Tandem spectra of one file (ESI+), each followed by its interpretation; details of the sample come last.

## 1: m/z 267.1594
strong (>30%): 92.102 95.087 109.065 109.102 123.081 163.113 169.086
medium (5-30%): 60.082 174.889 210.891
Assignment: Ion formula C15H23O4+; adduct and structure open. (p = 1.00). tR 4.7 min. CE 30.

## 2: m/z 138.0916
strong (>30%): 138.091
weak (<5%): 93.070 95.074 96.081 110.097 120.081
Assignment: Ion formula C8H12NO+; adduct and structure open. (p = 1.00). tR 4.2 min. CE 30.

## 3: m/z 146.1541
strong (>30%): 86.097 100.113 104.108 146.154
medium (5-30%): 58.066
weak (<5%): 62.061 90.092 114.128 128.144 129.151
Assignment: Ion C8H20NO+, likely [M+H]+ of C8H19NO; structure open. Likely class: Organonitrogen compounds. (p = 0.90). tR 4.5 min. CE 30.
Ranked candidates for C8H19NO [M+H]+: N-ethyl-N-propylpropan-1-amine oxide, CCC[N+]([O-])(CC)CCC 31% | CCCC[N+](C)([O-])CCC (in silico) 6% | none of these 63%

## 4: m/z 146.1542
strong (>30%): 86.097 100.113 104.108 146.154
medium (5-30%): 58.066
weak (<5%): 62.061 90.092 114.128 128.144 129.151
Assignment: Ion C8H20NO+, likely [M+H]+ of C8H19NO; structure open. Likely class: Organonitrogen compounds. (p = 0.90). tR 4.4 min. CE 30.
Ranked candidates for C8H19NO [M+H]+: N-ethyl-N-propylpropan-1-amine oxide, CCC[N+]([O-])(CC)CCC 31% | CCCC[N+](C)([O-])CCC (in silico) 6% | none of these 63%

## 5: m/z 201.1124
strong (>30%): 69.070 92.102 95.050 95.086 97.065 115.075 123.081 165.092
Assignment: Ion formula C10H17O4+; adduct and structure open. (p = 0.99). tR 4.5 min. CE 30.

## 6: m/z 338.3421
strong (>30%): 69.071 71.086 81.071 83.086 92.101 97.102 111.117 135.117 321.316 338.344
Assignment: Ion formula C22H44NO+; adduct and structure open. (p = 1.00). tR 4.4 min. CE 30.

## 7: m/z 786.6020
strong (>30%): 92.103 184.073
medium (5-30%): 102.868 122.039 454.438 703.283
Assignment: [M+H]+ of PC 36:2, C44H84NO8P (rule-based lipid annotation). Only the total of carbons and double bonds is known. tR 4.3 min. CE 30.

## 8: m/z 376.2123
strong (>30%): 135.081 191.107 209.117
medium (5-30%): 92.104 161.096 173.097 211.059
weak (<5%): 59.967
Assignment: Ion formula C21H30NO5+; adduct and structure open. This ion alone may not settle the call. (p = 0.97). tR 4.7 min. CE 30.

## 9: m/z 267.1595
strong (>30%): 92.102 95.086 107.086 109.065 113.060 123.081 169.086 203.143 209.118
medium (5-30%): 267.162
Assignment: Ion formula C15H23O4+; adduct and structure open. (p = 1.00). tR 4.3 min. CE 30.

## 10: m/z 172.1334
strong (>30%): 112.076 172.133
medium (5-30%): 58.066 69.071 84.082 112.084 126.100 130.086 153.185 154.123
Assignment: Ion C9H18NO2+, likely [M+H]+ of C9H17NO2; structure open. (p = 0.92). tR 4.4 min. CE 30.

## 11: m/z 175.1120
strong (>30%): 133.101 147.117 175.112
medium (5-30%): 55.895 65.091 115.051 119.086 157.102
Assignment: Ion formula C12H15O+; adduct and structure open. (p = 0.97). tR 4.7 min. CE 30.

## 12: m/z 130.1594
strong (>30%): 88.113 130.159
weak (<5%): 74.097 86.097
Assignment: Ion formula C8H20N+; adduct and structure open. Likely class: Organonitrogen compounds. (p = 1.00). tR 4.6 min. CE 30.

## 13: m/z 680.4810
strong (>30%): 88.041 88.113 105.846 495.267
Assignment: Ion formula C42H67NO4P+; adduct and structure open. This ion alone may not settle the call. (p = 0.93). tR 4.4 min. CE 30.

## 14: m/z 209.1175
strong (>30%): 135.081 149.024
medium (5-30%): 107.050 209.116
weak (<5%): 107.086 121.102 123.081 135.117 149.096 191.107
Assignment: Ion formula C12H17O3+; adduct and structure open. May be an in-source fragment. (p = 0.99). tR 4.6 min. CE 30.

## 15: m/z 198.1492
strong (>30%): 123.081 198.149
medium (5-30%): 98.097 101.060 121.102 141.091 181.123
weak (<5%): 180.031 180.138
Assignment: Ion formula C11H20NO2+; adduct and structure open. (p = 1.00). tR 4.5 min. CE 30.

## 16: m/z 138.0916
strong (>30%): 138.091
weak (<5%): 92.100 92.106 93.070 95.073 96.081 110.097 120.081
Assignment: Ion formula C8H12NO+; adduct and structure open. (p = 0.98). tR 4.4 min. CE 30.

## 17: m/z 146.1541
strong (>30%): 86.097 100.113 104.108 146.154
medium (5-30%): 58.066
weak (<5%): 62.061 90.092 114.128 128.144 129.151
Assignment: Ion C8H20NO+, likely [M+H]+ of C8H19NO; structure open. Likely class: Organonitrogen compounds. (p = 0.90). tR 4.7 min. CE 30.
Ranked candidates for C8H19NO [M+H]+: N-ethyl-N-propylpropan-1-amine oxide, CCC[N+]([O-])(CC)CCC 31% | CCCC[N+](C)([O-])CCC (in silico) 6% | none of these 63%

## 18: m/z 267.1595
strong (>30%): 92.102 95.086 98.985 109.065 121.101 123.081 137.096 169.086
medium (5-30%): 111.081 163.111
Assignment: Ion formula C15H23O4+; adduct and structure open. (p = 1.00). tR 4.6 min. CE 30.

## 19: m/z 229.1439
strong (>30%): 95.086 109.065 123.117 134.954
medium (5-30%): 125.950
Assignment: Ion formula C12H21O4+; adduct and structure open. (p = 0.94). tR 4.6 min. CE 30.

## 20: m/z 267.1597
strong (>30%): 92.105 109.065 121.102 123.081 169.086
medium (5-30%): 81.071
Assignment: Ion formula C15H23O4+; adduct and structure open. (p = 1.00). tR 4.1 min. CE 30.

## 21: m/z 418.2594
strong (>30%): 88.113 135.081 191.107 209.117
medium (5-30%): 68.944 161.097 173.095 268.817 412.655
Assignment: Ion formula C24H36NO5+; adduct and structure open. Likely class: Benzene and substituted derivatives. (p = 1.00). tR 4.7 min. CE 30.

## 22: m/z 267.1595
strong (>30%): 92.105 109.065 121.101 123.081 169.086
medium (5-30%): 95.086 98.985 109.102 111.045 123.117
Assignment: Ion formula C15H23O4+; adduct and structure open. (p = 1.00). tR 4.4 min. CE 30.

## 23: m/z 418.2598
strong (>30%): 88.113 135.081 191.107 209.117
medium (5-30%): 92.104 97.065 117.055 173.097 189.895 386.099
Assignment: Ion formula C24H36NO5+; adduct and structure open. Likely class: Benzene and substituted derivatives. (p = 1.00). tR 4.1 min. CE 30.

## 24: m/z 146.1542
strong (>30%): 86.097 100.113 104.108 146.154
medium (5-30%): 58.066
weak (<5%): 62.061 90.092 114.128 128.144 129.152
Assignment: Ion C8H20NO+, likely [M+H]+ of C8H19NO; structure open. Likely class: Organonitrogen compounds. (p = 0.90). tR 4.2 min. CE 30.
Ranked candidates for C8H19NO [M+H]+: N-ethyl-N-propylpropan-1-amine oxide, CCC[N+]([O-])(CC)CCC 31% | CCCC[N+](C)([O-])CCC (in silico) 6% | none of these 63%

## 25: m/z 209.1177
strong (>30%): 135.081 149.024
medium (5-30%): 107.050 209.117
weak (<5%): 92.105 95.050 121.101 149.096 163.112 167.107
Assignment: Ion formula C12H17O3+; adduct and structure open. May be an in-source fragment. (p = 0.99). tR 4.2 min. CE 30.

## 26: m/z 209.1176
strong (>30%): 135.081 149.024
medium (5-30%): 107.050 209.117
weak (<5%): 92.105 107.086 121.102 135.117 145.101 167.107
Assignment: Ion formula C12H17O3+; adduct and structure open. May be an in-source fragment. (p = 0.99). tR 4.3 min. CE 30.

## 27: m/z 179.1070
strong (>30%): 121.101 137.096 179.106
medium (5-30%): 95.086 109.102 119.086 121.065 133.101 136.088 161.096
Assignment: Ion formula C11H15O2+; adduct and structure open. Likely class: Organooxygen compounds. (p = 1.00). tR 4.2 min. CE 30.

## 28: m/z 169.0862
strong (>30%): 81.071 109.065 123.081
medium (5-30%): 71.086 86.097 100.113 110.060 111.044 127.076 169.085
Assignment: Level 4: C9H13O3+. tR 4.8 min. CE 30.

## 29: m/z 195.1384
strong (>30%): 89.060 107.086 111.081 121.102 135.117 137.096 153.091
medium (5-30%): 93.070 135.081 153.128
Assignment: Ion formula C12H19O2+; adduct and structure open. (p = 1.00). tR 4.3 min. CE 30.

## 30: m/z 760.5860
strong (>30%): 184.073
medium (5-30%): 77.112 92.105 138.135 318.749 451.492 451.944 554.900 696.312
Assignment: Fragments are those of a phosphatidylcholine. Mass fits PC 34:1, C42H82NO8P, as [M+H]+. tR 4.1 min. CE 30.

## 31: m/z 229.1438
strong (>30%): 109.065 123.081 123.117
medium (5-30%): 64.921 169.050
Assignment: Ion C12H21O4+, likely [M+H]+ of C12H20O4; structure open. (p = 0.90). tR 4.5 min. CE 30.

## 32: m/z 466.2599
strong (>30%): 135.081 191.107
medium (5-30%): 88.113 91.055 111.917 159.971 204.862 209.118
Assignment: Ion C28H36NO5+, likely [M+NH4]+ of C28H32O5; structure open. Likely class: Benzene and substituted derivatives. (p = 0.91). tR 4.4 min. CE 30.
Ranked candidates for C28H32O5 [M+NH4]+: CC(C)(c1ccc(OCC(O)COCc2ccccc2)cc1)c1ccc(OCC2CO2)cc1 (in silico) 19% | none of these 81%

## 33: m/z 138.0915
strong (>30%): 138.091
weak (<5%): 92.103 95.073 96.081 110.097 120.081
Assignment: Ion formula C8H12NO+; adduct and structure open. (p = 0.99). tR 4.7 min. CE 30.

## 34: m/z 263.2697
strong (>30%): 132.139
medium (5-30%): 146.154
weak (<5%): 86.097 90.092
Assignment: Unassigned. tR 4.3 min. CE 30.

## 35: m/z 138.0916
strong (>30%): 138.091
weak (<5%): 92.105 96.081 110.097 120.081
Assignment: Ion formula C8H12NO+; adduct and structure open. (p = 1.00). tR 4.5 min. CE 30.

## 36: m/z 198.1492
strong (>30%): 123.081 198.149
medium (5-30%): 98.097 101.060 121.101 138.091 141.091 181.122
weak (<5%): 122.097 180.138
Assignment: Ion formula C11H20NO2+; adduct and structure open. (p = 1.00). tR 4.6 min. CE 30.

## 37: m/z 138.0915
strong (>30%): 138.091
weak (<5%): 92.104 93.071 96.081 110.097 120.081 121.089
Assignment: Ion formula C8H12NO+; adduct and structure open. (p = 1.00). tR 4.8 min. CE 30.

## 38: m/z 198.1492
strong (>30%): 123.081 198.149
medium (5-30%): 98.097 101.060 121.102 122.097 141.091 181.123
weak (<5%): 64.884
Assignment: Ion formula C11H20NO2+; adduct and structure open. (p = 1.00). tR 4.3 min. CE 30.

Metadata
Sample origin: Homo sapiens
Acquired on: Thermo Q Exactive Orbitrap
Strain: A375
Extract: methanol
Method: positive ion mode, C18 reversed phase
Material: melanoma cells
This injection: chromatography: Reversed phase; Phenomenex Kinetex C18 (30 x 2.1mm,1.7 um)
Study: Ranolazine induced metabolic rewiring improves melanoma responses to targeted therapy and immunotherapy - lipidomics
